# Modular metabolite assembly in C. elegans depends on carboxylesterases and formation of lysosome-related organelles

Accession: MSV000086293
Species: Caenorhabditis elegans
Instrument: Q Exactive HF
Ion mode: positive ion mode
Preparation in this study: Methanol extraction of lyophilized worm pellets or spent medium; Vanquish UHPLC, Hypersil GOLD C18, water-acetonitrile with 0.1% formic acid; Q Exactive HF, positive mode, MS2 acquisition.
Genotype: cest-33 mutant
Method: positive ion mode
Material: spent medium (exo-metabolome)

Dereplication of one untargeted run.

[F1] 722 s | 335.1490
peaks = [(174.0676, 2219, "C11H10O2+•"), (175.0755, 2549, "C11H11O2+ loss of C7H12O4"), (192.0781, 3176, "C11H12O3+•"), (207.1017, 3078, "C12H15O3+ loss of C6H8O3"), (217.0860, 3557, "C13H13O3+ loss of C5H10O3"), (231.1017, 1634, "C14H15O3+ loss of C4H8O3"), (235.0966, 9999, "C13H15O4+ loss of C5H8O2"), (243.1017, 2739), (249.1122, 3618, "C14H17O4+ loss of C4H6O2"), (257.1173, 1680), (259.0966, 2086), (275.1278, 5927), (317.1386, 2463), (335.1489, 2220, "precursor")]
ID: The ion is C18H23O6+. Confidence 0.99.

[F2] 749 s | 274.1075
peaks = [(83.0485, 901, "C5H7O+ loss of C10H9NO3"), (88.0738, 642), (118.0616, 773), (144.0444, 9999, "C9H6NO+ loss of C6H10O3"), (162.0549, 1023, "C9H8NO2+ loss of C6H8O2")]
ID: The ion is C15H16NO4+. Confidence 1.00.

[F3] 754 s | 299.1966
peaks = [(55.0546, 1533, "C4H7+"), (69.0701, 2475, "C5H9+"), (74.0238, 1198, "C2H4NO2+"), (81.0693, 1164, "C6H9+"), (83.0849, 3440, "C6H11+"), (87.0534, 5771), (88.0374, 4953), (93.0665, 1368), (107.0808, 1059, "C3H11N2O2+ loss of C12H16O2"), (133.0598, 9999, "C4H9N2O3+ loss of C11H18O"), (149.1325, 2157, "C11H17+ loss of C4H10N2O4"), (167.1431, 1752, "C11H19O+ loss of C4H8N2O3"), (282.1700, 2734), (299.1971, 930, "precursor")]
ID: Likely formula C15H26N2O4 ([M+H]+, ion C15H27N2O4+). Class: Carboxylic acids and derivatives. Confidence 0.84.

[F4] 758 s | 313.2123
peaks = [(55.0546, 771, "C4H7+"), (69.0701, 1034, "C5H9+"), (81.0693, 797, "C6H9+"), (83.0598, 1214, "C4H7N2+"), (83.0849, 1583, "C6H11+"), (84.0432, 5278, "C4H6NO+"), (93.0665, 749), (101.0658, 1686), (129.0639, 2472), (130.0490, 9999, "C5H8NO3+ loss of C11H21NO"), (147.0765, 4025, "C5H11N2O3+ loss of C11H18O"), (149.1325, 956, "C11H17+ loss of C5H12N2O4"), (167.1431, 2241, "C11H19O+ loss of C5H10N2O3"), (313.2122, 886, "precursor")]
ID: The ion is C16H29N2O4+. Class: Carboxylic acids and derivatives. Confidence 1.00.

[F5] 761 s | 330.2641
peaks = [(60.0811, 991, "C3H10N+"), (85.0272, 9999, "C4H5O2+"), (271.1904, 1005, "C15H27O4+ loss of C3H9N"), (330.2639, 4589, "precursor")]
ID: Level 3: CAR 11:0 | C18H35NO4 | [M+H]+.

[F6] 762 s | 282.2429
peaks = [(62.0603, 9999, "C2H8NO+"), (67.0545, 857, "C5H7+"), (69.0701, 494, "C5H9+"), (81.0693, 1440, "C6H9+"), (95.0821, 1099), (109.0973, 675), (123.1141, 406), (203.1796, 501, "C15H23+ loss of C2H9NO2"), (282.2428, 1842, "precursor")]
ID: NAE 15:2, C17H31NO2, [M+H]+; N-acylethanolamine by its class-specific fragments.

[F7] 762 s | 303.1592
peaks = [(91.0516, 929), (95.0821, 2529), (105.0653, 657), (107.0445, 1737), (119.0466, 1611), (119.0830, 2445), (133.0639, 771, "C9H9O+ loss of C9H14O3"), (137.0962, 2895, "C9H13O+ loss of C9H10O3"), (147.0441, 9999, "C9H7O2+ loss of C9H16O2"), (147.0805, 723, "C10H11O+ loss of C8H12O3"), (165.0911, 2131, "C10H13O2+ loss of C8H10O2"), (169.1174, 1278), (285.1486, 1197), (303.1567, 1369, "precursor")]
ID: The ion is C18H23O4+. Confidence 0.99.

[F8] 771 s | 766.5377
peaks = [(57.0702, 1766, "C4H9+"), (67.0545, 2087, "C5H7+"), (71.0857, 1365, "C5H11+"), (79.0543, 1542, "C6H7+"), (81.0693, 1864, "C6H9+"), (86.0952, 2384, "C5H12N+"), (91.0516, 2379), (93.0665, 1415), (95.0821, 2314), (124.9981, 1224), (131.0846, 1144, "C10H11+"), (184.0734, 9999, "C5H15NO4P+"), (341.3051, 5053), (625.5187, 6015)]
ID: The ion is C43H77NO8P+. Confidence 1.00.

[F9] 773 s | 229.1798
peaks = [(55.0546, 2614, "C4H7+ loss of C9H18O3"), (67.0545, 2878, "C5H7+ loss of C8H18O3"), (69.0701, 3171, "C5H9+ loss of C8H16O3"), (81.0693, 4541, "C6H9+ loss of C7H16O3"), (83.0849, 3020, "C6H11+ loss of C7H14O3"), (93.0665, 1930), (95.0821, 8442), (97.0969, 2440), (109.0972, 5141), (119.0830, 3440), (133.1002, 3344, "C10H13+ loss of C3H12O3"), (175.1482, 9999, "C13H19+ loss of 3 H2O"), (193.1587, 5864, "C13H21O+ loss of 2 H2O"), (197.0791, 2705)]
ID: Likely formula C13H24O3 ([M+H]+, ion C13H25O3+). Confidence 0.91.

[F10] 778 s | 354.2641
peaks = [(59.0495, 1539, "C3H7O+"), (60.0811, 1372, "C3H10N+"), (67.0545, 456, "C5H7+"), (81.0694, 729, "C6H9+"), (85.0272, 9999, "C4H5O2+"), (87.0422, 651), (95.0821, 738), (103.0701, 4492), (109.0972, 438), (156.1748, 571, "C10H22N+ loss of C10H14O4"), (354.2639, 5268, "precursor")]
ID: Fragments are those of a acylcarnitine. Mass fits CAR 13:2, C20H35NO4, as [M+H]+.

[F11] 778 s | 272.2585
peaks = [(57.0703, 656, "C4H9+"), (58.0655, 424, "C3H8N+"), (60.0447, 1261, "C2H6NO+"), (69.0701, 552, "C5H9+"), (83.0849, 651, "C6H11+ loss of C10H23NO2"), (86.0588, 1662, "C4H8NO+ loss of C12H26O"), (88.0374, 542), (100.0713, 2470), (106.0452, 3156), (149.1325, 464, "C11H17+ loss of C5H17NO2"), (254.2478, 9999, "C16H32NO+ loss of H2O"), (272.2584, 3928, "precursor")]
ID: The ion is C16H34NO2+. Confidence 1.00.

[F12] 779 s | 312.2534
peaks = [(62.0604, 9999, "C2H8NO+"), (67.0545, 1133, "C5H7+"), (79.0543, 696, "C6H7+"), (81.0694, 1473, "C6H9+"), (93.0666, 1104), (95.0821, 1571), (107.0809, 846), (109.0973, 688), (121.0987, 652), (135.1160, 585, "C10H15+ loss of C8H19NO3"), (149.1327, 688, "C11H17+ loss of C7H17NO3"), (215.1796, 758, "C16H23+ loss of C2H11NO3"), (233.1901, 645, "C16H25O+ loss of C2H9NO2"), (294.2429, 888)]
ID: The ion is C18H34NO3+. May be an in-source fragment. Confidence 0.99.

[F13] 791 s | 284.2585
peaks = [(55.0546, 803, "C4H7+"), (62.0603, 9999, "C2H8NO+"), (67.0545, 484, "C5H7+"), (69.0701, 1260, "C5H9+"), (81.0693, 489, "C6H9+"), (83.0849, 726, "C6H11+"), (95.0821, 484), (119.0466, 1159), (120.0499, 1361), (252.1131, 712), (266.2478, 474, "C17H32NO+ loss of H2O"), (267.2318, 682, "C17H31O2+ loss of NH3"), (284.2585, 2037, "precursor")]
ID: [M+H]+ of NAE 15:1, C17H33NO2 (rule-based lipid annotation).

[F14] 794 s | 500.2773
peaks = [(59.0495, 3174, "C3H7O+"), (67.0544, 4614, "C5H7+"), (79.0542, 3701, "C6H7+"), (81.0693, 3574, "C6H9+"), (87.0422, 4585), (89.0577, 3059), (91.0516, 4101), (93.0665, 3740), (95.0820, 2961), (105.0653, 2483), (117.0664, 1935), (119.0829, 2267), (131.0846, 2347, "C10H11+"), (359.2580, 9999)]
ID: Fragments are those of a lysophosphatidylethanolamine. Mass fits LPE 20:5, C25H42NO7P, as [M+H]+.

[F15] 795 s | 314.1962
peaks = [(55.0546, 1224, "C4H7+"), (69.0701, 1736, "C5H9+"), (76.0758, 1118, "C3H10NO+"), (81.0694, 906, "C6H9+"), (83.0849, 2563, "C6H11+"), (84.0432, 6059, "C4H6NO+"), (93.0665, 1266), (102.0498, 3239), (107.0808, 953), (130.0490, 7260, "C5H8NO3+ loss of C11H20O2"), (148.0605, 9999, "C5H10NO4+ loss of C11H18O"), (149.1326, 2074, "C11H17+ loss of C5H11NO5"), (167.1432, 818, "C11H19O+ loss of C5H9NO4"), (314.1963, 2408, "precursor")]
ID: The ion is C16H28NO5+. Confidence 0.99.

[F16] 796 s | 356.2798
peaks = [(60.0811, 1257, "C3H10N+"), (85.0272, 9999, "C4H5O2+"), (157.0496, 770, "C7H9O4+ loss of C13H29N"), (177.1638, 401, "C13H21+ loss of C7H17NO4"), (195.1744, 497, "C13H23O+ loss of C7H15NO3"), (356.2796, 4799, "precursor")]
ID: Fragments are those of a acylcarnitine. Mass fits CAR 13:1, C20H37NO4, as [M+H]+.

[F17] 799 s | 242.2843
peaks = [(57.0703, 1568, "C4H9+ loss of C12H27N"), (62.0603, 89), (71.0857, 1533, "C5H11+ loss of C11H25N"), (74.0965, 93, "C4H12N+ loss of C12H24"), (86.0952, 112, "C5H12N+ loss of C11H24"), (100.0713, 243), (102.1225, 81), (114.0881, 148), (129.1003, 95), (130.1581, 343, "C8H20N+ loss of C8H16"), (158.1904, 287, "C10H24N+ loss of C6H12"), (186.2218, 120, "C12H28N+ loss of C4H8"), (198.1602, 292), (242.2843, 9999, "precursor")]
ID: The ion is C16H36N+. Class: Organonitrogen compounds. Confidence 1.00.

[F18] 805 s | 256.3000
peaks = [(57.0703, 1438, "C4H9+ loss of C13H29N"), (62.0603, 312), (69.0700, 131, "C5H9+ loss of C12H29N"), (71.0857, 1439, "C5H11+ loss of C12H27N"), (84.9585, 352), (144.1747, 1002, "C9H22N+ loss of C8H16"), (158.9278, 301), (176.9383, 151), (186.2216, 101, "C12H28N+ loss of C5H10"), (194.9488, 70), (204.9331, 73), (232.9282, 423), (250.9389, 169), (256.2999, 9999, "precursor")]
ID: The ion is C17H38N+. Confidence 1.00.

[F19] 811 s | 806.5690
peaks = [(60.0811, 504, "C3H10N+"), (86.0952, 2394, "C5H12N+"), (124.9981, 1440), (184.0734, 9999, "C5H15NO4P+")]
ID: Level 3: PC 38:6 | C46H80NO8P | [M+H]+.

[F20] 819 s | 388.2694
peaks = [(69.0701, 825, "C5H9+"), (84.0432, 2049, "C4H6NO+"), (96.0409, 3686), (97.0242, 438), (98.0558, 752), (99.0398, 557), (109.0245, 668), (126.0532, 3794), (144.0656, 9999, "C6H10NO3+"), (292.2274, 459), (304.2273, 454), (310.2379, 510), (322.2379, 2612), (370.2591, 476)]
ID: The ion is C20H38NO6+. Confidence 0.96.
